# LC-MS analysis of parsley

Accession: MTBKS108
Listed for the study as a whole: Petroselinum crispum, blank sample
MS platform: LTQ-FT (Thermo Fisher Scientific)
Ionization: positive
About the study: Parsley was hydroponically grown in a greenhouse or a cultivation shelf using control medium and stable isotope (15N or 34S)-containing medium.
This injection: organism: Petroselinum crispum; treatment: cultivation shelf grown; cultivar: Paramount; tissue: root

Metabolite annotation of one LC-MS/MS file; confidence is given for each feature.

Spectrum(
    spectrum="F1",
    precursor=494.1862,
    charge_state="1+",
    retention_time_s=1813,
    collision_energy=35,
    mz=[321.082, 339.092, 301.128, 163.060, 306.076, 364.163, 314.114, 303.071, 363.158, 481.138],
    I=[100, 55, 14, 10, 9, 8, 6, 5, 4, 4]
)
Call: C20H32NO13+; most likely C20H28O13 as [M+NH4]+. No structure assigned. Class: Organooxygen compounds.
Peak formulas, by exact mass: 163.060: C6H11O5+ | 301.128: C14H21O7+ | 303.071: C12H15O9+ | 321.082: C12H17O10+ | 339.092: C12H19O11+

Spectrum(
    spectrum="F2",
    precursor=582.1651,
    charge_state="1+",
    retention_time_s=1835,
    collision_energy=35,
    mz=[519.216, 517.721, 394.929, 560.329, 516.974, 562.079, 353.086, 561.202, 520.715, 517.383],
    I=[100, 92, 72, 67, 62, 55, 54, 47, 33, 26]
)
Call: Unknown.

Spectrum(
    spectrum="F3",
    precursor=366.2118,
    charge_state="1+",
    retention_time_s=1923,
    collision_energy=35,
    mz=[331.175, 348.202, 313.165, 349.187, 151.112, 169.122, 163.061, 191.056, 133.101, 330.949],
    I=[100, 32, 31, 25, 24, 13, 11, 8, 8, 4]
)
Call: The ion is C16H32NO8+.
Peak formulas, by exact mass: 133.101: C10H13+ | 151.112: C10H15O+ | 163.061: C6H11O5+ | 169.122: C10H17O2+ | 191.056: C7H11O6+ | 313.165: C16H25O6+ | 331.175: C16H27O7+ | 348.202: C16H30NO7+ | 349.187: C16H29O8+

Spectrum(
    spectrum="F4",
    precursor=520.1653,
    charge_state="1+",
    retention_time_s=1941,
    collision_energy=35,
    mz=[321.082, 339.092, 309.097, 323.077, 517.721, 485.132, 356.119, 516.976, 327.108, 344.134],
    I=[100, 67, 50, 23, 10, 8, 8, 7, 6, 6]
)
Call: C21H30NO14+; most likely C21H26O14 as [M+NH4]+. No structure assigned.
Peak formulas, by exact mass: 309.097: C15H17O7+ | 321.082: C12H17O10+ | 323.077: C15H15O8+ | 327.108: C15H19O8+ | 339.092: C12H19O11+ | 344.134: C15H22NO8+ | 356.119: C12H22NO11+

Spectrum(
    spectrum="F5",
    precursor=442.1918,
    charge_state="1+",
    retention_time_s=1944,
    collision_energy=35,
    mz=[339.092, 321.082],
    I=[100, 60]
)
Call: C17H32NO12+; most likely C17H28O12 as [M+NH4]+. No structure assigned.
Peak formulas, by exact mass: 339.092: C12H19O11+

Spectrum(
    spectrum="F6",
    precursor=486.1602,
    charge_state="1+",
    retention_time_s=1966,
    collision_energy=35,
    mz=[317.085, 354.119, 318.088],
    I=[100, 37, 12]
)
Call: Unassigned.

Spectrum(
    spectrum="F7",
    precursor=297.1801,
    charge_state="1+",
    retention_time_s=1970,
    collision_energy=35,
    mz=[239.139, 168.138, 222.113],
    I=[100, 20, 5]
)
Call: Ion formula probably C15H25N2O4+.
Peak formulas, by exact mass: 168.138: C10H18NO+ | 222.113: C12H16NO3+ | 239.139: C12H19N2O3+

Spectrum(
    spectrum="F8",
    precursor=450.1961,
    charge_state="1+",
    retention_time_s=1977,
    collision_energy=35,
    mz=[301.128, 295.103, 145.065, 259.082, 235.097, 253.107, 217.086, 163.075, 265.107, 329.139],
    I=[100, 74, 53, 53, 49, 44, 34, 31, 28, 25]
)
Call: C19H32NO11+; most likely C19H28O11 as [M+NH4]+. No structure assigned.
Peak formulas, by exact mass: 145.065: C10H9O+ | 163.075: C10H11O2+ | 217.086: C13H13O3+ | 235.097: C13H15O4+ | 253.107: C13H17O5+ | 259.082: C11H15O7+ | 295.103: C11H19O9+ | 301.128: C14H21O7+

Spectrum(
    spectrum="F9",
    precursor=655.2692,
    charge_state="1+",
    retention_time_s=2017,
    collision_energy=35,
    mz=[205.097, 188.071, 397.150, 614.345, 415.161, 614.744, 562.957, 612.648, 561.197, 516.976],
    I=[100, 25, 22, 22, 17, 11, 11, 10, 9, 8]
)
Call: No annotation.

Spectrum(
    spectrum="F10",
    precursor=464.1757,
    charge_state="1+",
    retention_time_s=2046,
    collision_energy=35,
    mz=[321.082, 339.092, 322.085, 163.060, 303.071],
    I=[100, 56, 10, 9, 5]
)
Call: C19H30NO12+; most likely C19H26O12 as [M+NH4]+. No structure assigned.
Peak formulas, by exact mass: 163.060: C6H11O5+ | 303.071: C12H15O9+ | 321.082: C12H17O10+ | 339.092: C12H19O11+

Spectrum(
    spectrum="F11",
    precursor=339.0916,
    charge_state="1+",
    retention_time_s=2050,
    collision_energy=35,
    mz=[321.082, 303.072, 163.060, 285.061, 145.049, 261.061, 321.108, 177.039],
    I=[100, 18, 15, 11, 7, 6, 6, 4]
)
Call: Level 4: C12H19O11+. Co-elutes with F10, which gives this ion as a fragment: possibly formed in the source.
Peak formulas, by exact mass: 145.049: C6H9O4+ | 163.060: C6H11O5+ | 177.039: C6H9O6+ | 261.061: C10H13O8+ | 285.061: C12H13O8+ | 303.072: C12H15O9+ | 321.082: C12H17O10+

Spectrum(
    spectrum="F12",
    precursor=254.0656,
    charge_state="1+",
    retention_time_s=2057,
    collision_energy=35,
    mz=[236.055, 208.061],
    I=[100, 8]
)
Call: The ion is C11H12NO6+.
Peak formulas, by exact mass: 208.061: C10H10NO4+ | 236.055: C11H10NO5+
